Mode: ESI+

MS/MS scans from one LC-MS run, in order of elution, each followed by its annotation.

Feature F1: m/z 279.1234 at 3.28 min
{125.059, 7} C7H9O2+ (loss of C8H10O3)
{127.034, 7}
{131.049, 4} C9H7O+ (loss of C6H12O4)
{151.040, 28} C8H7O3+ (loss of C7H12O2)
{152.042, 4}
{173.058, 7}
{177.087, 4}
{187.076, 7} C12H11O2+ (loss of C3H8O3)
{190.063, 13} C11H10O3+•
{205.085, 31} C12H13O3+ (loss of C3H6O2)
{206.088, 9}
{223.096, 6} C12H15O4+ (loss of C3H4O)
{233.082, 100} C13H13O4+ (loss of C2H6O)
{234.082, 8}
{251.092, 16} C13H15O5+ (loss of C2H4)
{279.122, 37} precursor
Annotation: Ion C15H19O5+, likely [M+H]+ of C15H18O5; structure open. Confidence 0.72.

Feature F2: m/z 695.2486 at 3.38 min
{137.059, 32} C8H9O2+
{151.040, 100} C8H7O3+
{152.041, 8}
{259.097, 18} C15H15O4+
{265.085, 6} C17H13O3+
{297.113, 29} C18H17O4+
{298.117, 11}
{321.111, 14} C20H17O4+
{339.124, 8} C20H19O5+
{381.129, 6} C29H17O+
{419.153, 5} C18H27O11+
{543.200, 8} C32H31O8+ (loss of C8H8O3)
{553.186, 10} C33H29O8+ (loss of C7H10O3)
{571.194, 6} C33H31O9+ (loss of C7H8O2)
{677.243, 22}
{678.242, 10} C40H38O10+•
{679.237, 6}
{695.250, 12} precursor
Annotation: The ion is C40H39O11+. Confidence 0.95.

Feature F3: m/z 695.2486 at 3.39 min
{137.060, 35} C8H9O2+
{151.039, 100} C8H7O3+
{152.040, 7}
{231.070, 7} C6H15O9+
{259.097, 10} C15H15O4+
{297.115, 33}
{298.118, 9}
{321.112, 12} C20H17O4+
{339.125, 5} C20H19O5+
{417.133, 6} C25H21O6+
{541.182, 7}
{543.201, 9} C32H31O8+ (loss of C8H8O3)
{553.187, 13} C33H29O8+ (loss of C7H10O3)
{571.195, 8} C33H31O9+ (loss of C7H8O2)
{677.239, 33} C40H37O10+ (loss of H2O)
{678.241, 14}
{679.244, 5}
{695.248, 27} precursor
Annotation: The ion is C40H39O11+. Confidence 0.95.

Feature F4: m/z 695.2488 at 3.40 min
{137.060, 27} C8H9O2+
{151.039, 100} C8H7O3+
{152.043, 9}
{231.066, 6} C13H11O4+
{259.098, 19} C15H15O4+
{297.113, 37} C18H17O4+
{298.115, 9}
{321.114, 13} C20H17O4+
{339.122, 5} C20H19O5+
{341.104, 6} C19H17O6+
{541.183, 5} C32H29O8+ (loss of C8H10O3)
{543.199, 6}
{553.185, 12} C33H29O8+ (loss of C7H10O3)
{554.189, 6}
{571.193, 7} C33H31O9+ (loss of C7H8O2)
{677.237, 31} C40H37O10+ (loss of H2O)
{678.244, 13} C40H38O10+•
{695.250, 21} precursor
Annotation: The ion is C40H39O11+. Confidence 0.95.

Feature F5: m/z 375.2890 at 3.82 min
{95.090, 21}
{121.102, 17} C9H13+
{133.100, 45}
{135.114, 14}
{136.123, 12}
{137.063, 11}
{145.097, 13}
{147.118, 19}
{149.132, 20} C11H17+
{161.135, 11}
{195.142, 14}
{218.207, 11}
{275.164, 12} C17H23O3+ (loss of C7H16)
{339.270, 24} C24H35O+ (loss of 2 H2O)
{340.276, 11} C24H36O+•
{357.280, 100} C24H37O2+ (loss of H2O)
{358.284, 34}
{373.234, 13}
Annotation: The ion is C24H39O3+. Likely class: Steroids and steroid derivatives. Confidence 1.00.
